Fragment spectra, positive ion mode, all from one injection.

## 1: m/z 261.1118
{261.112, 100} <C15H17O4+ (precursor)>|{201.091, 35} <C13H13O2+ (C2H4O2 lost)>|{243.101, 22} <C15H15O3+ (H2O lost)>|{203.070, 15} <C12H11O3+ (C3H6O lost)>|{200.083, 3}|
{177.091, 3} <C11H13O2+ (C4H4O2 lost)>|{199.075, 3} <C13H11O2+ (C2H6O2 lost)>|{202.094, 2}|{214.094, 2}|{244.105, 2}|
{242.089, 1}|{216.017, 1}|{191.070, 1}|{204.073, 1}
ID: The ion is C15H17O4+. Estimated probability 1.00. It comes off at 240 s.

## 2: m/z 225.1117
{123.044, 100} <C7H7O2+>|{225.112, 51} <C12H17O4+ (precursor)>|{147.080, 31} <C10H11O+ (C2H6O3 lost)>|{137.096, 30} <C9H13O+ (C3H4O3 lost)>|{165.091, 29} <C10H13O2+ (C2H4O2 lost)>|
{182.089, 28}|{119.085, 21} <C9H11+>|{184.096, 18}|{123.080, 17} <C8H11O+>|{97.028, 14} <C5H5O2+>|
{163.072, 12}|{183.103, 12}|{93.070, 11} <C7H9+>|{113.059, 10} <C6H9O2+>
ID: Ion C12H17O4+, likely [M+H]+ of C12H16O4; structure open. Estimated probability 0.95. It comes off at 240 s.

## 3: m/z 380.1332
{303.086, 100} <C16H15O6+ (C2H7NO2 lost)>|{273.075, 60} <C15H13O5+>|{259.096, 39} <C15H15O4+>|{285.075, 16} <C16H13O5+ (C2H9NO3 lost)>|{304.089, 11}|
{274.079, 6}|{229.085, 5} <C14H13O3+>|{260.099, 4}|{315.086, 4}|{257.081, 4}|
{301.106, 4}|{249.121, 3}|{241.086, 3}|{362.103, 3}
ID: Ion C18H22NO8+, likely [M+NH4]+ of C18H18O8; structure open. Estimated probability 0.99. It comes off at 241 s.

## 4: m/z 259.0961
{259.096, 100} <C15H15O4+ (precursor)>|{109.028, 18} <C6H5O2+>|{213.091, 16} <C14H13O2+ (CH2O2 lost)>|{241.085, 15} <C15H13O3+ (H2O lost)>|{177.054, 11} <C10H9O3+ (C5H6O lost)>|
{137.059, 5} <C8H9O2+>|{227.070, 4} <C14H11O3+ (CH4O lost)>|{199.075, 3} <C13H11O2+ (C2H4O2 lost)>|{231.101, 3} <C14H15O3+ (CO lost)>|{181.064, 2} <C13H9O+ (C2H6O3 lost)>|
{123.044, 2} <C7H7O2+>|{198.067, 2} <C13H10O2+•>|{214.094, 1}|{242.089, 1}
ID: The ion is C15H15O4+. Estimated probability 1.00. It comes off at 242 s.

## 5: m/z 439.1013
{439.101, 100} <C23H19O9+ (precursor)>|{421.091, 80} <C23H17O8+ (H2O lost)>|{393.096, 26} <C22H17O7+ (CH2O2 lost)>|{375.085, 23} <C22H15O6+ (CH2O2 + H2O lost)>|{403.080, 13} <C23H15O7+ (2 H2O lost)>|
{422.094, 12}|{283.059, 8} <C16H11O5+>|{285.075, 7} <C16H13O5+>|{329.064, 6} <C17H13O7+>|{301.070, 6} <C16H13O6+>|
{137.023, 5} <C7H5O3+>|{328.057, 4}|{311.054, 4} <C17H11O6+>|{390.072, 4}
ID: Ion C23H19O9+, likely [M+H]+ of C23H18O9; structure open. Estimated probability 0.97. It comes off at 244 s.

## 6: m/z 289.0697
{271.060, 100} <C15H11O5+ (H2O lost)>|{289.071, 61} <C15H13O6+ (precursor)>|{243.065, 25} <C14H11O4+ (CH2O2 lost)>|{165.054, 15} <C9H9O3+>|{137.059, 14} <C8H9O2+>|
{245.080, 12} <C14H13O4+ (CO2 lost)>|{215.070, 12} <C13H11O3+ (C2H2O3 lost)>|{272.063, 10}|{271.095, 9}|{189.054, 8} <C11H9O3+>|
{227.070, 8} <C14H11O3+ (CH2O3 lost)>|{259.096, 6}|{244.069, 3}|{261.076, 3}
ID: The ion is C15H13O6+. Estimated probability 1.00. It comes off at 247 s.

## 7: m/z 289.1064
{165.054, 100} <C9H9O3+>|{137.059, 92} <C8H9O2+>|{189.054, 49} <C11H9O3+>|{271.096, 35} <C16H15O4+ (H2O lost)>|{271.060, 15}|
{155.070, 9} <C8H11O3+>|{289.106, 8} <C16H17O5+ (precursor)>|{109.065, 6} <C7H9O+>|{166.058, 5}|{109.028, 5} <C6H5O2+>|
{138.063, 4}|{272.099, 3}|{243.101, 3}|{243.065, 3}
ID: Ion C16H17O5+, likely [M+H]+ of C16H16O5; structure open. Estimated probability 0.86. It comes off at 248 s.
Chance of each structure for C16H16O5 [M+H]+: Ascomfuran A, COc1cc(O)c2c(c1)COC2c1c(O)cc(C)cc1O (24%); none of these (76%)

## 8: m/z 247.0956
{139.039, 100} <C7H7O3+>|{247.096, 70} <C14H15O4+ (precursor)>|{135.044, 28} <C8H7O2+>|{83.049, 23} <C5H7O+>|{229.125, 8}|
{203.106, 7} <C13H15O2+ (CO2 lost)>|{219.101, 5} <C13H15O3+ (CO lost)>|{140.042, 4}|{159.080, 2}|{111.044, 2}|
{191.106, 2}|{107.049, 2}|{79.054, 2}|{187.075, 2}
ID: The ion is C14H15O4+. Estimated probability 1.00. It comes off at 251 s.
Chance of each structure: COc1cc(-c2c(C)cccc2O)oc(=O)c1C as [M+H]+ (in silico) (7%); Infectopyrone, COc1cc(C(C)=CC(C)=CC(=O)O)oc(=O)c1C as [M+H-H2O]+ (6%); COc1cc(=O)oc(C=CC=CC=CC=O)c1C as [M+H]+ (in silico) (3%); none of these (84%)

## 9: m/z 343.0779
{343.078, 100} <C16H16NaO7+ (precursor)>|{325.068, 13} <C16H14NaO6+ (H2O lost)>|{283.059, 10} <C16H11O5+ (H5NaO2 lost)>|{299.089, 9} <C15H16NaO5+ (CO2 lost)>|{265.047, 6} <C14H10NaO4+ (C2H6O3 lost)>|
{285.075, 6} <C16H13O5+ (H3NaO2 lost)>|{314.178, 4}|{268.173, 3}|{296.167, 3}|{303.086, 3} <C16H15O6+ (HNaO lost)>|
{273.075, 3} <C15H13O5+ (CH3NaO2 lost)>|{295.057, 3} <C15H12NaO5+ (CH4O2 lost)>|{165.127, 2}|{211.132, 2}
ID: Ion C16H16NaO7+, likely [M+Na]+ of C16H16O7; structure open. Estimated probability 0.99. It comes off at 254 s.

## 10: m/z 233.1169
{139.039, 100} <C7H7O3+ (C7H10 lost)>|{233.117, 43} <C14H17O3+ (precursor)>|{83.049, 35} <C5H7O+>|{205.122, 13} <C13H17O2+ (CO lost)>|{198.036, 12}|
{145.101, 11} <C11H13+ (C3H4O3 lost)>|{189.030, 11}|{173.096, 7} <C12H13O+ (C2H4O2 lost)>|{56.965, 6}|{205.086, 4} <C12H13O3+ (C2H4 lost)>|
{140.042, 4}|{174.104, 3}|{201.091, 3}|{121.065, 3}
ID: The ion is C14H17O3+. Estimated probability 1.00. It comes off at 255 s.

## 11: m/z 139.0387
{83.049, 100} <C5H7O+ (C2O2 lost)>|{139.039, 12} <C7H7O3+ (precursor)>|{53.039, 7} <C4H5+ (C3H2O3 lost)>|{111.044, 7} <C6H7O2+ (CO lost)>|{93.070, 6}|
{84.052, 5}|{121.028, 5} <C7H5O2+ (H2O lost)>|{73.065, 4}|{97.065, 4}|{111.080, 2}|
{69.033, 2}|{120.044, 2}|{56.965, 2}|{95.086, 2}
ID: The ion is C7H7O3+. May be an in-source fragment. Estimated probability 0.99. It comes off at 256 s.

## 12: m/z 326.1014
{173.059, 100} <C11H9O2+>|{86.096, 34}|{91.054, 20} <C7H7+>|{233.164, 13}|{145.065, 8} <C10H9O+>|
{174.063, 6}|{117.070, 5} <C9H9+>|{84.081, 4}|{309.035, 2}|{131.049, 2}|
{234.168, 2}|{87.100, 2}|{99.044, 2}|{92.057, 2}
ID: The ion is C18H16NO5+. Likely class: Benzene and substituted derivatives. Estimated probability 1.00. It comes off at 258 s.

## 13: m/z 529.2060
{265.107, 100} <C14H17O5+>|{203.106, 35} <C13H15O2+>|{139.039, 33} <C7H7O3+>|{247.096, 19} <C14H15O4+>|{273.075, 6} <C15H13O5+>|
{266.110, 6}|{83.049, 4} <C5H7O+>|{191.106, 4}|{135.044, 3}|{219.101, 3}|
{274.079, 3}|{347.042, 2}|{204.110, 2}|{177.091, 2}
ID: The ion is C28H33O10+. Estimated probability 0.99. It comes off at 259 s.

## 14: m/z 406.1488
{303.086, 100} <C16H15O6+>|{285.075, 91} <C16H13O5+>|{273.075, 59} <C15H13O5+>|{259.096, 46} <C15H15O4+>|{98.060, 25} <C5H8NO+>|
{388.138, 22} <C20H22NO7+ (H2O lost)>|{229.086, 15} <C14H13O3+>|{304.089, 11}|{286.079, 11}|{257.080, 10} <C15H13O4+>|
{274.079, 6}|{177.088, 5}|{260.099, 5}|{241.085, 5} <C15H13O3+>
ID: Ion C20H24NO8+, likely [M+H]+ of C20H23NO8; structure open. Likely class: Benzene and substituted derivatives. Estimated probability 1.00. It comes off at 259 s.
Chance of each structure for C20H23NO8 [M+H]+: COc1cc(O)c(Oc2cc(C)cc(O)c2C(=O)NCCCC(=O)O)c(CO)c1 (in silico) (18%); none of these (82%)

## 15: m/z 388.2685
{328.248, 100} <C18H34NO4+ (C2H4O2 lost)>|{282.242, 54} <C17H32NO2+>|{264.232, 54} <C17H30NO+>|{273.075, 36}|{388.268, 28} <C20H38NO6+ (precursor)>|
{310.237, 21} <C18H32NO3+ (C2H6O3 lost)>|{329.101, 13}|{368.064, 13}|{329.251, 12}|{347.043, 12}|
{303.086, 11}|{285.075, 10}|{95.085, 10} <C7H11+>|{81.070, 8} <C6H9+>
ID: Ion C20H38NO6+, likely [M+H]+ of C20H37NO6; structure open. Estimated probability 0.93. It comes off at 261 s.

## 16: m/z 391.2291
{177.088, 100} <C7H9N6+>|{207.099, 83} <C8H11N6O+>|{283.151, 41}|{178.092, 4}|{253.140, 4}|
{208.102, 4}|{303.086, 4}|{284.153, 3}|{273.076, 2}|{301.161, 2} <C11H21N6O4+ (C4H10O2 lost)>|
{149.023, 2}|{285.076, 2}|{329.192, 2} <C13H25N6O4+ (C2H6O2 lost)>|{259.096, 1}
ID: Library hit: Hexa(methoxymethyl)melamine; C15H30N6O6; [M+H]+; COCN(COC)c1nc(N(COC)COC)nc(N(COC)COC)n1. It comes off at 261 s.

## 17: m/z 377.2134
{207.099, 100} <C8H11N6O+>|{177.088, 93} <C7H9N6+>|{163.072, 40} <C6H7N6+>|{283.151, 32} <C11H19N6O3+ (C3H10O3 lost)>|{285.075, 23}|
{269.135, 21}|{239.125, 14}|{273.075, 6}|{253.140, 5}|{208.102, 5}|
{178.092, 4}|{77.005, 3}|{301.162, 3} <C11H21N6O4+ (C3H8O2 lost)>|{286.078, 3}
ID: [M+H]+ of C14H28N6O6; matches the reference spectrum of COCN(CO)c1nc(N(COC)COC)nc(N(COC)COC)n1. It comes off at 262 s.

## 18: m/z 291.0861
{273.076, 100} <C15H13O5+ (H2O lost)>|{95.085, 65} <C7H11+>|{123.080, 54} <C8H11O+>|{81.070, 32} <C6H9+>|{193.049, 29} <C10H9O4+ (C5H6O2 lost)>|
{167.034, 25} <C8H7O4+>|{123.044, 23} <C7H7O2+>|{245.080, 22} <C14H13O4+ (CH2O2 lost)>|{81.033, 21} <C5H5O+>|{169.049, 17} <C8H9O4+>|
{195.029, 16} <C9H7O5+ (C6H8O lost)>|{273.111, 16}|{205.049, 16} <C11H9O4+ (C4H6O2 lost)>|{177.054, 12} <C10H9O3+>
ID: Ion C15H15O6+, likely [M+H]+ of C15H14O6; structure open. Estimated probability 0.85. It comes off at 263 s.

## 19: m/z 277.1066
{259.096, 100} <C15H15O4+ (H2O lost)>|{231.101, 32} <C14H15O3+ (CH2O2 lost)>|{207.065, 25} <C11H11O4+ (C4H6O lost)>|{277.106, 23} <C15H17O5+ (precursor)>|{213.091, 20} <C14H13O2+ (CH2O2 + H2O lost)>|
{217.086, 19} <C13H13O3+ (C2H4O2 lost)>|{203.106, 18} <C13H15O2+ (C2H2O3 lost)>|{215.143, 16}|{243.138, 14}|{241.086, 11} <C15H13O3+ (2 H2O lost)>|
{233.117, 11} <C14H17O3+ (CO2 lost)>|{260.099, 9}|{137.060, 8} <C8H9O2+>|{247.096, 6} <C14H15O4+ (CH2O lost)>
ID: Ion C15H17O5+, likely [M+H]+ of C15H16O5; structure open. Estimated probability 0.92. It comes off at 264 s.

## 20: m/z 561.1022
{273.075, 100} <C15H13O5+>|{561.101, 56} <C29H21O12+ (precursor)>|{515.096, 44} <C28H19O10+ (CH2O2 lost)>|{285.039, 20} <C15H9O6+>|{325.034, 18} <C17H9O7+>|
{273.039, 16} <C14H9O6+>|{469.091, 15} <C27H17O8+ (C2H4O4 lost)>|{497.085, 15} <C28H17O9+ (CH2O2 + H2O lost)>|{543.090, 13} <C29H19O11+ (H2O lost)>|{525.080, 9} <C29H17O10+ (2 H2O lost)>|
{453.096, 9} <C27H17O7+>|{516.099, 8}|{274.078, 8}|{191.070, 8} <C11H11O3+>
ID: Ion C29H21O12+, likely [M+H]+ of C29H20O12; structure open. Estimated probability 0.96. It comes off at 266 s.
Chance of each structure for C29H20O12 [M+H]+: Alternarlactone B, COc1cc(O)c2c(c1)C1=CC(=O)C3(O)Oc4c(O)cc5oc(=O)c6c(O)cc(OC)cc6c5c4C3C1(C)OC2=O (11%); Verrulactone E, COc1cc(O)c2c(c1)C1=CC(=O)C3(O)c4c(OC)cc(O)c5c(=O)oc6cc(O)c(O)c(c6c45)C3C1(C)OC2=O (5%); none of these (84%)

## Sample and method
Source: Alternaria
Acquired on: Q Exactive
Study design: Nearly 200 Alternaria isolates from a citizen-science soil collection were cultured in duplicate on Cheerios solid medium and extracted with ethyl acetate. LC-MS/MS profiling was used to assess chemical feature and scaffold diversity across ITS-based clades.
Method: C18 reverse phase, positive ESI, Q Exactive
Material: fungal culture extract
Time: 3 weeks
Extract: ethyl acetate
Project: Chemical and Genetic Fungal Diversity
Accession: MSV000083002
